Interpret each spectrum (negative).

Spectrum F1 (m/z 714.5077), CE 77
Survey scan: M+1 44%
	78.9591   17 "O3P-"
	140.0120   7 "C2H7NO4P-"
	196.0384   3
	253.2175   100 "C16H29O2-"
	253.2423   2
	279.2329   2
	281.2487   47 "C18H33O2-"
	478.2939   2
-> Level 3: PE 16:1_18:1 | C39H74NO8P | [M-H]-. Retention 1.1 min.

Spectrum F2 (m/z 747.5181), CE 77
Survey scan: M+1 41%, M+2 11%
	78.9591   23 "O3P-"
	152.9959   10 "C3H6O5P-"
	171.0072   3
	253.2171   4 "C16H29O2-"
	254.2210   2
	255.2331   38 "C16H31O2-"
	281.2488   100 "C18H33O2-"
	747.5202   4 "C40H76O10P- precursor"
-> Head-group and chain ions give phosphatidylglycerol (or its isomer BMP): PG 16:0_18:1, C40H77O10P, [M-H]-. Retention 1.1 min.

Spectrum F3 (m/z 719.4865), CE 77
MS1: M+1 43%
	78.9591   23 "O3P-"
	152.9960   10 "C3H6O5P-"
	171.0064   3
	253.2175   100 "C16H29O2-"
	255.2331   38 "C16H31O2-"
	281.2488   5 "C18H33O2-"
	282.2523   2
	483.2724   2
	719.4838   4 "C38H72O10P- precursor"
-> Fragments are those of a phosphatidylglycerol (or its isomer BMP). Mass fits PG 16:0_16:1, C38H73O10P, as [M-H]-. Chain lengths come from the fragments; sn-positions and double-bond positions are open. Retention 1.2 min.

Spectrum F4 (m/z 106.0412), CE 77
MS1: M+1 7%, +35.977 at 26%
	41.0146   35
	64.0193   4 "C4H2N- (loss of CH2N2)"
	64.0617   1
	65.0147   7 "C3HN2- (loss of C2H3N)"
	92.9580   1
	106.0413   100 "C5H4N3- precursor"
-> Likely formula C5H5N3 ([M-H]-, ion C5H4N3-). Retention 1.2 min.
Possible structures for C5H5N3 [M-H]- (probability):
  5-ethynyl-1H-imidazol-2-amine, C#Cc1cnc(N)[nH]1, p=0.11
  CC(CC#N)=NC#N (in silico), p=0.04
  something else, p=0.85

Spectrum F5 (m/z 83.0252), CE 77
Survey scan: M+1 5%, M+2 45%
	41.0146   39
	41.9987   10 "CNO- (loss of C2H3N)"
	53.8989   5
	69.9014   5
	83.0252   100 "C3H3N2O- precursor"
-> Composition C3H3N2O-; not identified further. Retention 1.2 min.
Possible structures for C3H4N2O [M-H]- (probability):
  1,3-Dihydroimidazol-2-one, O=c1[nH]cc[nH]1, p=0.28
  4H-1,3-oxazol-5-imine, N=C1CN=CO1, p=0.05
  Cyanoacetamide, N#CCC(N)=O, p=0.05
  something else, p=0.62

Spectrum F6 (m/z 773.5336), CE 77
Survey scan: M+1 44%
	152.9957   7 "C3H6O5P-"
	171.0067   2
	281.2487   100 "C18H33O2-"
	509.2900   3
	773.5340   3 "C42H78O10P- precursor"
-> Lipid: PG 18:1_18:1 (C42H79O10P, [M-H]-). Retention 1.2 min.

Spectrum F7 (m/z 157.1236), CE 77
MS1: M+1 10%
	52.9900   1
	59.0139   4 "C2H3O2- (loss of C7H14)"
	85.8675   1
	157.1237   100 "C9H17O2- precursor"
-> Likely formula C9H18O2 ([M-H]-, ion C9H17O2-). Retention 1.2 min.
Possible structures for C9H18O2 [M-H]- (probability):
  3,5,5-trimethyl-hexanoic acid, CC(CC(=O)O)CC(C)(C)C, p=0.17
  3-ethyl-3,4-dimethylpentanoic acid, CCC(C)(CC(=O)O)C(C)C, p=0.06
  something else, p=0.77

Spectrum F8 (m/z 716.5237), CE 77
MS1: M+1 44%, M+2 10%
	78.9591   18 "O3P-"
	140.0120   6 "C2H7NO4P-"
	196.0379   3
	253.2173   7 "C16H29O2-"
	254.2206   3
	255.2330   38 "C16H31O2-"
	281.2487   100 "C18H33O2-"
-> Head-group and chain ions give phosphatidylethanolamine: PE 16:0_18:1, C39H76NO8P, [M-H]-. Retention 1.2 min.

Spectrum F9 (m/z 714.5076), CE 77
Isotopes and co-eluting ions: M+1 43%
	78.9591   16 "O3P-"
	140.0120   6 "C2H7NO4P-"
	196.0386   3
	253.2175   100 "C16H29O2-"
	281.2487   44 "C18H33O2-"
	478.2952   2
-> [M-H]- of PE 16:1_18:1, C39H74NO8P (rule-based lipid annotation). Retention 1.2 min.

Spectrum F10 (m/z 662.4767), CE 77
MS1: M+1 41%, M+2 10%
	78.9591   16 "O3P-"
	140.0122   8 "C2H7NO4P-"
	196.0389   3
	227.2018   100 "C14H27O2-"
	255.2330   38 "C16H31O2-"
-> Lipid: PE 14:0_16:0 (C35H70NO8P, [M-H]-). Retention 1.2 min.

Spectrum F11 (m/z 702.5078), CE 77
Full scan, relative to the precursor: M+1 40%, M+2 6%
	78.9591   20 "O3P-"
	140.0122   5 "C2H7NO4P-"
	196.0385   2
	241.2171   2
	253.2174   7 "C16H29O2-"
	255.2334   40 "C16H31O2-"
	267.2332   100 "C17H31O2-"
	269.2501   3
	281.2481   4
	452.2789   2
-> Level 3: PE 16:0_17:1 | C38H74NO8P | [M-H]-. Retention 1.2 min.

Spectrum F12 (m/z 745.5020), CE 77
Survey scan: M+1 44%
	78.9591   26 "O3P-"
	152.9959   10 "C3H6O5P-"
	171.0076   3
	253.1831   3
	253.2174   100 "C16H29O2-"
	255.2353   3
	279.2328   4 "C18H31O2-"
	281.2488   51 "C18H33O2-"
	282.2523   6
	283.2552   4
	509.2923   2
	745.5023   4 "C40H74O10P- precursor"
-> Level 3: PG 16:1_18:1 | C40H75O10P | [M-H]-. Chain lengths come from the fragments; sn-positions and double-bond positions are open. Retention 1.2 min.

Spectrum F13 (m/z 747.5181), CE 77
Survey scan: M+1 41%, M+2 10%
	78.9591   20 "O3P-"
	152.9961   8 "C3H6O5P-"
	171.0066   4
	253.2174   6 "C16H29O2-"
	254.2209   2
	255.2331   39 "C16H31O2-"
	281.2488   100 "C18H33O2-"
	483.2731   2
	747.5166   6 "C40H76O10P- precursor"
-> PG 16:0_18:1, C40H77O10P, [M-H]-; phosphatidylglycerol (or its isomer BMP) by its class-specific fragments. Double-bond positions are not determined. Retention 1.2 min.

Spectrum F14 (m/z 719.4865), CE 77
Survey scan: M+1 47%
	78.9591   26 "O3P-"
	152.9959   10 "C3H6O5P-"
	171.0069   4
	253.2175   100 "C16H29O2-"
	255.2331   40 "C16H31O2-"
	281.2495   4
	282.2524   2
	283.2562   2
	483.2754   3
	719.4795   4 "C38H72O10P- precursor"
-> PG 16:0_16:1, C38H73O10P, [M-H]-; phosphatidylglycerol (or its isomer BMP) by its class-specific fragments. Retention 1.2 min.

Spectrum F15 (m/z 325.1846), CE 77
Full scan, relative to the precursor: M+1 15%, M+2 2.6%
	79.9575   27
	91.0800   3
	91.9133   3
	119.0505   9 "C8H7O-"
	134.1540   2
	134.8788   3
	183.0122   31 "C8H7O3S- (loss of C10H22)"
	276.7604   3
	325.1850   100 "C18H29O3S- precursor"
-> Likely formula C18H30O3S ([M-H]-, ion C18H29O3S-). Likely class: Benzene and substituted derivatives. Retention 1.2 min.
Possible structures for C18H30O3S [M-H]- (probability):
  4-dodecan-3-ylbenzenesulfonic acid, CCCCCCCCCC(CC)c1ccc(S(=O)(=O)O)cc1, p=0.14
  2-dodecan-3-ylbenzenesulfonic acid, CCCCCCCCCC(CC)c1ccccc1S(=O)(=O)O, p=0.05
  4-dodecan-2-ylbenzenesulfonic acid, CCCCCCCCCCC(C)c1ccc(S(=O)(=O)O)cc1, p=0.05
  something else, p=0.76

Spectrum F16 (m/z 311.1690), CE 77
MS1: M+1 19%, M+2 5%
	79.9574   26
	119.0507   9 "C8H7O- (loss of C9H20O2S)"
	162.8201   4
	183.0121   33 "C8H7O3S- (loss of C9H20)"
	274.8803   5
	292.9368   3
	311.1689   100 "C17H27O3S- precursor"
-> Likely formula C17H28O3S ([M-H]-, ion C17H27O3S-). Likely class: Benzene and substituted derivatives. Retention 1.2 min.
Possible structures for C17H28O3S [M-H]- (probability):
  4-undecan-3-ylbenzenesulfonic acid, CCCCCCCCC(CC)c1ccc(S(=O)(=O)O)cc1, p=0.14
  4-undecan-2-ylbenzenesulfonic acid, CCCCCCCCCC(C)c1ccc(S(=O)(=O)O)cc1, p=0.08
  something else, p=0.78

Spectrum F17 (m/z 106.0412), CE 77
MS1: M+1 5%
	40.9570   1
	41.0146   41
	64.0194   8 "C4H2N- (loss of CH2N2)"
	65.0146   10 "C3HN2- (loss of C2H3N)"
	65.8845   1
	106.0413   100 "C5H4N3- precursor"
-> Composition C5H4N3-; not identified further. Retention 1.2 min.

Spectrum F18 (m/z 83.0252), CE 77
	40.0067   7
	40.0193   3 "C2H2N- (loss of HNCO)"
	41.0146   45
	41.9987   5 "CNO- (loss of C2H3N)"
	68.0017   8 "C2N2O-•"
	83.0252   100 "C3H3N2O- precursor"
-> Likely formula C3H4N2O ([M-H]-, ion C3H3N2O-). Retention 1.2 min.
Possible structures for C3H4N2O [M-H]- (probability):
  N-cyanoacetamide, CC(=O)NC#N, p=0.43
  something else, p=0.57

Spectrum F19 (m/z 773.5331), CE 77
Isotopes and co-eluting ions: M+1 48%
	152.9962   7 "C3H6O5P-"
	171.0067   3
	281.2487   100 "C18H33O2-"
	773.5345   3 "C42H78O10P- precursor"
-> phosphatidylglycerol (or its isomer BMP); PG 18:1_18:1; C42H79O10P; [M-H]-. Retention 1.2 min.

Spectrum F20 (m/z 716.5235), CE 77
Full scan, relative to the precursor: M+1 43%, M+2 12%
	78.9591   17 "O3P-"
	140.0120   6 "C2H7NO4P-"
	196.0382   4
	253.2174   6 "C16H29O2-"
	254.2211   3
	255.2331   40 "C16H31O2-"
	281.2487   100 "C18H33O2-"
-> Head-group and chain ions give phosphatidylethanolamine: PE 16:0_18:1, C39H76NO8P, [M-H]-. Retention 1.3 min.

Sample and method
Source: Escherichia coli
MS platform: Thermo Orbitrap Exploris 240
Time: 2 h
Dose: 4x MIC
Material: bacterial cell pellet
Strain: clinical isolate
Study: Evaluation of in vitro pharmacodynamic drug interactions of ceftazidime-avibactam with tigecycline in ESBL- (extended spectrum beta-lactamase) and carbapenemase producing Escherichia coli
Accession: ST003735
